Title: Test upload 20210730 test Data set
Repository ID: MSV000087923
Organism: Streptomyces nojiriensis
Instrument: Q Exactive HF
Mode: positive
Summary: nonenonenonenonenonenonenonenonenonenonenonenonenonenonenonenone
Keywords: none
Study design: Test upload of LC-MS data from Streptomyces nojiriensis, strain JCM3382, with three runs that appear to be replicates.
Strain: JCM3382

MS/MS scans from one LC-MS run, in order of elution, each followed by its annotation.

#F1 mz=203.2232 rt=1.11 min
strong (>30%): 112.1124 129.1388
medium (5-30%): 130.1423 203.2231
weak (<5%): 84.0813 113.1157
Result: [M+H]+ of Spermine (C10H26N4); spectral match. NCCCNCCCCNCCCN. Class: Organic nitrogen compounds > Organonitrogen compounds.
Fragment ions: 84.0813 C5H10N+ (loss of C5H17N3); 129.1388 C7H17N2+ (loss of C3H10N2); 203.2231 precursor

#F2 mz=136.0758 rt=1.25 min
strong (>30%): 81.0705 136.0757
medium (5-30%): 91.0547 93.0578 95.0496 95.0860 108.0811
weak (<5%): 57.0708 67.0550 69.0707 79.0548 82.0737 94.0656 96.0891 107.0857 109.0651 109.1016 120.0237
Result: Composition C8H10NO+; not identified further.
Fragment ions: 67.0550 C5H7+ (loss of C3H3NO); 69.0707 C5H9+ (loss of C3HNO); 79.0548 C6H7+ (loss of C2H3NO); 81.0705 C6H9+ (loss of C2HNO); 91.0547 C7H7+ (loss of CH3NO); 93.0578 C6H7N+•; 94.0656 C6H8N+ (loss of C2H2O); 95.0496 C6H7O+ (loss of C2H3N); 108.0811 C7H10N+ (loss of CO); 109.0651 C7H9O+ (loss of HCN); 136.0757 precursor

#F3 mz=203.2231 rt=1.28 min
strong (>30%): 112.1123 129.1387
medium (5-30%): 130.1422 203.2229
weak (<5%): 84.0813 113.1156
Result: [M+H]+ of Spermine (C10H26N4); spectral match. NCCCNCCCCNCCCN. Class: Organic nitrogen compounds / Organonitrogen compounds.
Fragment ions: 84.0813 C5H10N+ (loss of C5H17N3); 129.1387 C7H17N2+ (loss of C3H10N2); 203.2229 precursor

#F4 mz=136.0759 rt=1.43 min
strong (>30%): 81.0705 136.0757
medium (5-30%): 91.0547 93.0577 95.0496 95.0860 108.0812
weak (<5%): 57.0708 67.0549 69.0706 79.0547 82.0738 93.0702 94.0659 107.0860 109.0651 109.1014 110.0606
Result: Composition C8H10NO+; not identified further.
Fragment ions: 67.0549 C5H7+ (loss of C3H3NO); 69.0706 C5H9+ (loss of C3HNO); 79.0547 C6H7+ (loss of C2H3NO); 81.0705 C6H9+ (loss of C2HNO); 91.0547 C7H7+ (loss of CH3NO); 93.0577 C6H7N+•; 93.0702 C7H9+ (loss of HNCO); 94.0659 C6H8N+ (loss of C2H2O); 95.0496 C6H7O+ (loss of C2H3N); 108.0812 C7H10N+ (loss of CO); 109.0651 C7H9O+ (loss of HCN); 110.0606 C6H8NO+ (loss of C2H2); 136.0757 precursor

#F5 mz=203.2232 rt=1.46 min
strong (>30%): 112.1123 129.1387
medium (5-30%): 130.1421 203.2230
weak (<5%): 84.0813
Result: Putatively Spermine (C10H26N4, [M+H]+): NCCCNCCCCNCCCN. Class: Organic nitrogen compounds / Organonitrogen compounds.
Fragment ions: 84.0813 C5H10N+ (loss of C5H17N3); 129.1387 C7H17N2+ (loss of C3H10N2); 203.2230 precursor

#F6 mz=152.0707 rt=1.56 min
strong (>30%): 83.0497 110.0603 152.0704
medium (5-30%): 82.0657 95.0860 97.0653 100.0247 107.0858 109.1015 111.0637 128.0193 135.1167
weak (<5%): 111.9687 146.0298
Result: Ion C8H10NO2+, likely [M+H]+ of C8H9NO2; structure open.
Fragment ions: 82.0657 C5H8N+ (loss of C3H2O2); 83.0497 C5H7O+ (loss of C3H3NO); 97.0653 C6H9O+ (loss of C2HNO); 110.0603 C6H8NO+ (loss of C2H2O); 152.0704 precursor

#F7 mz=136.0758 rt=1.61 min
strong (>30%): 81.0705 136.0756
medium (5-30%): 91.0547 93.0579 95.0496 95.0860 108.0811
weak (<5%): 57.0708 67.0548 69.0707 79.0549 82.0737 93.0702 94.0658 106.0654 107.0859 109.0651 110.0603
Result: Composition C8H10NO+; not identified further.
Fragment ions: 67.0548 C5H7+ (loss of C3H3NO); 69.0707 C5H9+ (loss of C3HNO); 79.0549 C6H7+ (loss of C2H3NO); 81.0705 C6H9+ (loss of C2HNO); 91.0547 C7H7+ (loss of CH3NO); 93.0579 C6H7N+•; 93.0702 C7H9+ (loss of HNCO); 94.0658 C6H8N+ (loss of C2H2O); 95.0496 C6H7O+ (loss of C2H3N); 106.0654 C7H8N+ (loss of CH2O); 108.0811 C7H10N+ (loss of CO); 109.0651 C7H9O+ (loss of HCN); 110.0603 C6H8NO+ (loss of C2H2); 136.0756 precursor

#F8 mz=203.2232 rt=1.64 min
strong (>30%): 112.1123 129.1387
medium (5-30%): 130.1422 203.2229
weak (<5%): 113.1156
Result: [M+H]+ of Spermine (C10H26N4); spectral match. NCCCNCCCCNCCCN. Compound class: Organic nitrogen compounds > Organonitrogen compounds.
Fragment ions: 129.1387 C7H17N2+ (loss of C3H10N2); 203.2229 precursor

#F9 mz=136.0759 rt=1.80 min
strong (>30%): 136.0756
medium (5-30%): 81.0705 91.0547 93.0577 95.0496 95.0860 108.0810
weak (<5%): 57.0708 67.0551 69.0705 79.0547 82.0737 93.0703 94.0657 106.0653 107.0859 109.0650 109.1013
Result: Composition C8H10NO+; not identified further.
Fragment ions: 67.0551 C5H7+ (loss of C3H3NO); 69.0705 C5H9+ (loss of C3HNO); 79.0547 C6H7+ (loss of C2H3NO); 81.0705 C6H9+ (loss of C2HNO); 91.0547 C7H7+ (loss of CH3NO); 93.0577 C6H7N+•; 93.0703 C7H9+ (loss of HNCO); 94.0657 C6H8N+ (loss of C2H2O); 95.0496 C6H7O+ (loss of C2H3N); 106.0653 C7H8N+ (loss of CH2O); 108.0810 C7H10N+ (loss of CO); 109.0650 C7H9O+ (loss of HCN); 136.0756 precursor

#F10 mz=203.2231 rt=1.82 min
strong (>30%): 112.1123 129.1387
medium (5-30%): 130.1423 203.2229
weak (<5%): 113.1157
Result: Putatively Spermine (C10H26N4, [M+H]+): NCCCNCCCCNCCCN. Class: Organic nitrogen compounds > Organonitrogen compounds.
Fragment ions: 129.1387 C7H17N2+ (loss of C3H10N2); 203.2229 precursor

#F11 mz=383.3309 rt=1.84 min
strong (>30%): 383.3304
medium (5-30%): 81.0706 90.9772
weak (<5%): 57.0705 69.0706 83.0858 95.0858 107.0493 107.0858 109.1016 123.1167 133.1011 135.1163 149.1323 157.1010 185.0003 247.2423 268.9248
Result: Composition C27H43O+; not identified further. Likely class: Steroids and steroid derivatives.
Fragment ions: 57.0705 C4H9+; 69.0706 C5H9+; 81.0706 C6H9+; 83.0858 C6H11+; 95.0858 C7H11+; 107.0493 C7H7O+; 107.0858 C8H11+; 109.1016 C8H13+; 123.1167 C9H15+; 133.1011 C10H13+; 135.1163 C10H15+; 149.1323 C11H17+; 157.1010 C12H13+; 247.2423 C18H31+ (loss of C9H12O); 383.3304 precursor
Candidates for C27H42O [M+H]+, with the chance of each: 3,5-cholestadien-7-one, CC(C)CCCC(C)C1CCC2C3C(=O)C=C4C=CCCC4(C)C3CCC12C, p=0.26; CC(C)CCCC(C)C1CCC2C3=CC=C4CC(=O)CCC4(C)C3CCC21C, p=0.18; CC(C)CCCC(C)C1CCC2C3C(C=O)=C4C=CCCC4(C)C3CCC12C, p=0.04; CC(C)CCCC(C)C1CCC2C3CC(=O)C4=CC=CCC4(C)C3CCC12C, p=0.04; other, p=0.48

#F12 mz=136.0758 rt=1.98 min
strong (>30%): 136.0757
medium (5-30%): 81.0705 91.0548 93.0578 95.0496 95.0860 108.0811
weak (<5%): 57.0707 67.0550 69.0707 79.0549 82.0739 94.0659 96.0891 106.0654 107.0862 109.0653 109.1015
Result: Composition C8H10NO+; not identified further.
Fragment ions: 67.0550 C5H7+ (loss of C3H3NO); 69.0707 C5H9+ (loss of C3HNO); 79.0549 C6H7+ (loss of C2H3NO); 81.0705 C6H9+ (loss of C2HNO); 91.0548 C7H7+ (loss of CH3NO); 93.0578 C6H7N+•; 94.0659 C6H8N+ (loss of C2H2O); 95.0496 C6H7O+ (loss of C2H3N); 106.0654 C7H8N+ (loss of CH2O); 108.0811 C7H10N+ (loss of CO); 109.0653 C7H9O+ (loss of HCN); 136.0757 precursor
